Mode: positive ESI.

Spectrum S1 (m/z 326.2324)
strong (>30%): 81.0699 [C6H9+] 95.0855 [C7H11+] 109.0648 [C7H9O+] 121.1012 135.1169 [C10H15+] 137.0598 [C8H9O2+] 273.1849 [C18H25O2+ (2 H2O + NH3 lost)] 291.1960 [C18H27O3+ (H2O + NH3 lost)] 307.1159 309.2065 [C18H29O4+ (NH3 lost)]
Best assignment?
Ion C18H32NO4+, likely [M+NH4]+ of C18H28O4; structure open. (p = 0.91). Eluted at 4.7 min.

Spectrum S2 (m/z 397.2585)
strong (>30%): 109.1012 [C8H13+] 139.0391 [C7H7O3+] 153.0547 [C8H9O3+] 379.2489 [C22H35O5+ (H2O lost)]
medium (5-30%): 81.0700 [C6H9+] 95.0856 [C7H11+] 107.0856 [C8H11+] 121.1013 135.1170 [C10H15+] 361.2395
Best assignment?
Ion formula C22H37O6+; adduct and structure open. (p = 0.97). Eluted at 4.7 min.

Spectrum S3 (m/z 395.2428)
strong (>30%): 69.0700 [C5H9+] 95.0856 [C7H11+] 107.0856 [C8H11+] 109.1012 [C8H13+] 121.1012 135.1169 [C10H15+] 149.1325 [C11H17+] 177.1638 [C13H21+] 191.0703 [C11H11O3+] 205.0860 [C12H13O3+]
Which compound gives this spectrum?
Ion formula C22H35O6+; adduct and structure open. (p = 0.98). Eluted at 4.7 min.

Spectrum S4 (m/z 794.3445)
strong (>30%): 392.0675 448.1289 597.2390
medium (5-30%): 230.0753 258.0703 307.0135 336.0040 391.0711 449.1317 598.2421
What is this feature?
Unassigned. Eluted at 4.7 min.

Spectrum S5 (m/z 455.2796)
strong (>30%): 69.0700 [C5H9+] 71.0492 [C4H7O+] 97.0649 [C6H9O+] 111.0805 [C7H11O+] 189.0912 [C12H13O2+] 437.2690 [C28H37O4+ (H2O lost)] 455.2775 [C28H39O5+ (precursor)]
medium (5-30%): 83.0856 [C6H11+] 95.0856 [C7H11+] 173.0962 [C12H13O+]
Best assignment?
Ion formula C28H39O5+; adduct and structure open. (p = 0.99). Eluted at 4.7 min.

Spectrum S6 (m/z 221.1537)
strong (>30%): 81.0699 [C6H9+] 119.0856 [C9H11+] 147.1169 [C11H15+ (C3H6O2 lost)] 161.1325 [C12H17+ (C2H4O2 lost)] 185.0599 185.1325 [C14H17+ (2 H2O lost)] 203.1068 203.1432 [C14H19O+ (H2O lost)] 221.1531 [C14H21O2+ (precursor)]
medium (5-30%): 149.0962 [C10H13O+ (C4H8O lost)]
Identity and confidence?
Ion formula C14H21O2+; adduct and structure open. (p = 1.00). Eluted at 4.7 min.

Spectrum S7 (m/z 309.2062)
strong (>30%): 81.0699 [C6H9+] 95.0855 [C7H11+] 109.0648 [C7H9O+] 113.0961 [C7H13O+] 135.1169 [C10H15+] 137.0598 [C8H9O2+] 273.1855 [C18H25O2+ (2 H2O lost)]
medium (5-30%): 71.0492 [C4H7O+] 230.9824 291.1924
Identity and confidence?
Ion formula C18H29O4+; adduct and structure open. (p = 0.99) Co-elutes with S1, which gives this ion as a fragment: possibly formed in the source. Eluted at 4.7 min.

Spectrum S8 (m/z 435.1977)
strong (>30%): 399.1776 417.1883 [C21H30NaO7+ (H2O lost)]
medium (5-30%): 287.1622 [C16H24NaO3+] 355.1879 [C20H28NaO4+ (CH4O4 lost)] 371.1825 [C20H28NaO5+ (CH2O2 + H2O lost)] 400.1812 418.1919 435.1974 [C21H32NaO8+ (precursor)]
weak (<5%): 416.1757
What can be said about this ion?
Ion C21H32NaO8+, likely [M+Na]+ of C21H32O8; structure open. (p = 0.96). Eluted at 4.7 min.

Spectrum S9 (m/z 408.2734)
strong (>30%): 123.0441 [C7H7O2+] 327.1955 [C21H27O3+ (C2H11NO2 lost)] 345.2059 [C21H29O4+ (C2H9NO lost)] 363.2166 [C21H31O5+ (C2H7N lost)] 372.0860 390.0967
medium (5-30%): 135.0441 [C8H7O2+] 205.1588 [C14H21O+] 223.1690 [C14H23O2+] 391.2623
Which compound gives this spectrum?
Ion C23H38NO5+, likely [M+NH4]+ of C23H34O5; structure open. Likely class: Prenol lipids. (p = 0.91). Eluted at 4.7 min.

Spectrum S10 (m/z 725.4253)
strong (>30%): 345.2059 [C21H29O4+] 363.2166 [C21H31O5+]
medium (5-30%): 95.0856 [C7H11+] 123.0441 [C7H7O2+] 201.0910 [C13H13O2+] 205.1589 [C14H21O+] 223.1693 [C14H23O2+] 309.1848 [C21H25O2+] 327.1954 [C21H27O3+] 364.2197
What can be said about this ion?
Ion formula C42H61O10+; adduct and structure open. (p = 0.92). Eluted at 4.7 min.

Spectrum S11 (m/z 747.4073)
strong (>30%): 385.1983 [C21H30NaO5+]
medium (5-30%): 245.1512 [C14H22NaO2+] 386.2018
weak (<5%): 163.0366 [C7H8NaO3+]
Identity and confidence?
Ion formula C42H60NaO10+; adduct and structure open. Likely class: Naphthopyrans. (p = 0.97). Eluted at 4.7 min.

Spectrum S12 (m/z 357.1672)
strong (>30%): 177.0523 [C8H10NaO3+] 203.1043 [C11H16NaO2+] 357.1672 [C19H26NaO5+ (precursor)]
weak (<5%): 178.0557 204.1078
Which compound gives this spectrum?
Ion C19H26NaO5+, likely [M+Na]+ of C19H26O5; structure open. (p = 0.92). Eluted at 4.8 min.

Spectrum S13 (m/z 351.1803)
strong (>30%): 213.1275 [C15H17O+] 231.1381 [C15H19O2+]
medium (5-30%): 103.0391 [C4H7O3+] 145.0649 [C10H9O+] 175.0754 [C11H11O2+] 203.1432 [C14H19O+] 214.1308 351.1790 [C19H27O6+ (precursor)]
weak (<5%): 232.1414
Which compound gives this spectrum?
Ion C19H27O6+, likely [M+H]+ of C19H26O6; structure open. (p = 0.97). Eluted at 4.8 min.

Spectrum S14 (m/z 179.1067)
strong (>30%): 85.0284 [C4H5O2+ (C7H10 lost)] 133.0649 [C9H9O+ (C2H6O lost)] 149.0597 [C9H9O2+ (C2H6 lost)]
medium (5-30%): 95.0855 [C7H11+ (C4H4O2 lost)] 105.0699 [C8H9+ (C3H6O2 lost)] 119.0856 [C9H11+ (C2H4O2 lost)] 120.0445 121.0648 [C8H9O+ (C3H6O lost)] 161.0598 161.0960 [C11H13O+ (H2O lost)]
Annotation?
Ion formula C11H15O2+; adduct and structure open. (p = 1.00). Eluted at 4.8 min.

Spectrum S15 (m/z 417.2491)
strong (>30%): 58.0654 [C3H8N+] 134.0965 [C9H12N+] 143.0816 [C6H11N2O2+]
medium (5-30%): 115.0867 [C5H11N2O+] 188.0555 219.1131 [C12H15N2O2+] 238.1548 [C12H20N3O2+] 304.1653 [C16H22N3O3+] 364.0969 399.1780
Which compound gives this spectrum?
Ion C22H33N4O4+, likely [M+H]+ of C22H32N4O4; structure open. (p = 0.94). Eluted at 4.8 min.
Possible structures for C22H32N4O4 [M+H]+ (probability): CC(C)CC1N=C(O)C(C)N(C)C(=O)CN=C(O)C(Cc2ccccc2)N(C)C1=O (0.14) | CC(C)CC1NC(=O)C(Cc2ccccc2)N(C)C(=O)CNC(=O)C(C)N(C)C1=O (in silico) (0.03) | other (0.83)

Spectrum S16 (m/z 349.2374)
strong (>30%): 81.0699 [C6H9+] 95.0855 [C7H11+] 109.1012 [C8H13+] 123.0441 [C7H7O2+] 141.0546 [C7H9O3+] 209.1901 [C14H25O+] 221.1171 [C13H17O3+] 313.2162 [C21H29O2+ (2 H2O lost)] 331.2266 [C21H31O3+ (H2O lost)] 349.2371 [C21H33O4+ (precursor)]
What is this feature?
Ion C21H33O4+, likely [M+H]+ of C21H32O4; structure open. Likely class: Prenol lipids. (p = 0.81). Eluted at 4.8 min.

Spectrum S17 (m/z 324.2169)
strong (>30%): 109.0649 [C7H9O+] 137.0598 [C8H9O2+] 307.1905 [C18H27O4+ (NH3 lost)]
medium (5-30%): 85.0648 [C5H9O+] 119.0856 [C9H11+] 133.1013 [C10H13+] 161.0961 [C11H13O+] 289.1802 [C18H25O3+ (H2O + NH3 lost)] 306.1127 308.1936
Annotation?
Ion C18H30NO4+, likely [M+NH4]+ of C18H26O4; structure open. (p = 0.93). Eluted at 4.8 min.

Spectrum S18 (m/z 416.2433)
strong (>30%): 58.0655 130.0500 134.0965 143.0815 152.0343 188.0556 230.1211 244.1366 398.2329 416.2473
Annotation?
No annotation. Eluted at 4.8 min.

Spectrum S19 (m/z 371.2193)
strong (>30%): 371.2194 [C21H32NaO4+ (precursor)]
medium (5-30%): 151.1119 [C10H15O+] 163.0367 [C7H8NaO3+] 231.1721 [C14H24NaO+] 293.2113 [C18H29O3+ (C3H3NaO lost)]
weak (<5%): 71.0857 [C5H11+] 99.0806 [C6H11O+] 139.1119 [C9H15O+] 275.2010 [C18H27O2+ (C3H5NaO2 lost)] 354.2277
What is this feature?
Ion C21H32NaO4+, likely [M+Na]+ of C21H32O4; structure open. (p = 0.99). Eluted at 4.8 min.

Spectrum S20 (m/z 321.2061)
strong (>30%): 109.0649 [C7H9O+] 137.0598 [C8H9O2+] 161.0962 [C11H13O+] 321.2054 [C19H29O4+ (precursor)]
medium (5-30%): 81.0700 [C6H9+] 85.0648 [C5H9O+] 93.0699 [C7H9+] 119.0856 [C9H11+] 121.0649 [C8H9O+] 133.1013 [C10H13+]
What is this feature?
Ion formula C19H29O4+; adduct and structure open. (p = 0.98). Eluted at 4.8 min.

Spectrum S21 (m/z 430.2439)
strong (>30%): 139.1119 [C9H15O+] 151.1119 [C10H15O+] 173.1174 [C9H17O3+] 293.2113 [C18H29O3+]
medium (5-30%): 99.0805 [C6H11O+] 155.1067 [C9H15O2+] 177.1275 [C12H17O+] 275.2008 [C18H27O2+] 322.2377 [C19H32NO3+] 366.2278 [C20H32NO5+ (CH2O2 + H2O lost)]
Identity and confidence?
Best ion formula, uncertain: C21H36NO8+. This ion alone may not settle the call. (p = 0.69). Eluted at 4.8 min.

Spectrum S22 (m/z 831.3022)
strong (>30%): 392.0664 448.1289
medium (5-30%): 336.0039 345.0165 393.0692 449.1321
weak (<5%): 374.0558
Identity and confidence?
No confident match or formula. Eluted at 4.8 min.

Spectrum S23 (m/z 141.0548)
strong (>30%): 141.0547 [C7H9O3+ (precursor)]
medium (5-30%): 55.0182 [C3H3O+ (C4H6O2 lost)] 95.0492 [C6H7O+ (CH2O2 lost)] 123.0441 [C7H7O2+ (H2O lost)]
weak (<5%): 67.0544 [C5H7+ (C2H2O3 lost)] 81.0699 95.0856 97.0284 [C5H5O2+ (C2H4O lost)] 100.0393 115.0389 [C5H7O3+ (C2H2 lost)]
Which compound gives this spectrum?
Ion formula C7H9O3+; adduct and structure open. (p = 1.00). Eluted at 4.9 min.

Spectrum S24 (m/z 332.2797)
strong (>30%): 250.2530 [C17H32N+ (CH6O4 lost)] 268.2637 [C17H34NO+ (CH2O2 + H2O lost)] 296.2583 [C18H34NO2+ (2 H2O lost)] 314.2689 [C18H36NO3+ (H2O lost)]
medium (5-30%): 74.0237 [C2H4NO2+] 81.0699 [C6H9+] 95.0856 [C7H11+] 123.0441 [C7H7O2+] 161.0961 [C11H13O+] 179.1067 [C11H15O2+]
Best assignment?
Ion C18H38NO4+, likely [M+H]+ of C18H37NO4; structure open. (p = 0.99). Eluted at 4.9 min.
Possible structures for C18H37NO4 [M+H]+ (probability): Simplifungin, CCCCCCC(O)CCCCCCCCC(O)C(N)C(=O)O (0.10) | CCCCCCCCCCCCCC(O)CC(O)C(N)C(=O)O (in silico) (0.03) | other (0.87)

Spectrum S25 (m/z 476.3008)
strong (>30%): 120.0809 [C8H10N+] 139.1119 [C9H15O+] 286.1804 [C18H24NO2+] 304.1908 [C18H26NO3+] 458.2908 [C27H40NO5+ (H2O lost)]
medium (5-30%): 166.0863 [C9H12NO2+] 258.1855 [C17H24NO+] 293.2114 [C18H29O3+] 320.1855 [C18H26NO4+] 476.3029 [C27H42NO6+ (precursor)]
Identity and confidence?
Ion formula C27H42NO6+; adduct and structure open. (p = 1.00). Eluted at 4.9 min.

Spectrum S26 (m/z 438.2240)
strong (>30%): 438.2243 [C24H33NNaO5+ (precursor)]
medium (5-30%): 210.0374 [C7H9NNaO5+] 394.1987 [C22H29NNaO4+ (C2H4O lost)] 419.2037
weak (<5%): 271.0604 [C15H11O5+] 272.0633 395.2021 401.1931 402.1974 420.2106
Identity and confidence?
Ion C24H33NNaO5+, likely [M+Na]+ of C24H33NO5; structure open. (p = 0.92). Eluted at 4.9 min.

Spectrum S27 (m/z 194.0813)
strong (>30%): 158.0601 [C10H8NO+ (2 H2O lost)] 176.0706 [C10H10NO2+ (H2O lost)]
medium (5-30%): 130.0652 [C9H8N+ (CH2O2 + H2O lost)] 132.0445 [C8H6NO+ (C2H6O2 lost)] 132.0809 [C9H10N+ (CH2O3 lost)] 134.0600 [C8H8NO+ (C2H4O2 lost)] 135.0441 [C8H7O2+ (C2H5NO lost)] 148.0757 [C9H10NO+ (CH2O2 lost)] 177.0740 194.0812 [C10H12NO3+ (precursor)]
Best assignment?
Ion C10H12NO3+, likely [M+H]+ of C10H11NO3; structure open. (p = 0.74). Eluted at 4.9 min.

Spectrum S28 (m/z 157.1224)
strong (>30%): 55.0546 [C4H7+] 69.0700 [C5H9+ (C4H8O2 lost)] 83.0491 [C5H7O+ (C4H10O lost)] 93.0699 [C7H9+ (C2H8O2 lost)] 97.0648 [C6H9O+ (C3H8O lost)] 97.1012 [C7H13+ (C2H4O2 lost)] 121.1012 139.1118 [C9H15O+ (H2O lost)] 157.1223 [C9H17O2+ (precursor)]
medium (5-30%): 95.0855 [C7H11+ (C2H6O2 lost)]
Annotation?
Ion formula C9H17O2+; adduct and structure open. (p = 1.00). Eluted at 4.9 min.

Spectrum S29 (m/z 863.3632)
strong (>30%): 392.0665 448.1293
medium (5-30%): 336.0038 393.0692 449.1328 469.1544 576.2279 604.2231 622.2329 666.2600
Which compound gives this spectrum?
No confident match or formula. Eluted at 4.9 min.

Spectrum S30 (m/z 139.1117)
strong (>30%): 79.0543 [C6H7+ (C3H8O lost)] 83.0492 [C5H7O+ (C4H8 lost)] 93.0699 [C7H9+ (C2H6O lost)] 121.0479 139.1119 [C9H15O+ (precursor)]
medium (5-30%): 55.0546 [C4H7+ (C5H8O lost)] 67.0544 [C5H7+ (C4H8O lost)] 69.0700 [C5H9+ (C4H6O lost)] 95.0856 [C7H11+ (C2H4O lost)] 97.0649 [C6H9O+ (C3H6 lost)]
Identity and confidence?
Ion formula C9H15O+; adduct and structure open. (p = 1.00) May be an in-source fragment of S25. Eluted at 4.9 min.

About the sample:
Organism or sample type: Alternaria
Acquired on: Q Exactive
Preparation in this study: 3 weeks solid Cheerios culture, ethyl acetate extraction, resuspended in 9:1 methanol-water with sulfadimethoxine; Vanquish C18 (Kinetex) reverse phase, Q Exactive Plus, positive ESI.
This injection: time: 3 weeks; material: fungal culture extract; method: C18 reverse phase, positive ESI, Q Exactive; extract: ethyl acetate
Project: Chemical and Genetic Fungal Diversity
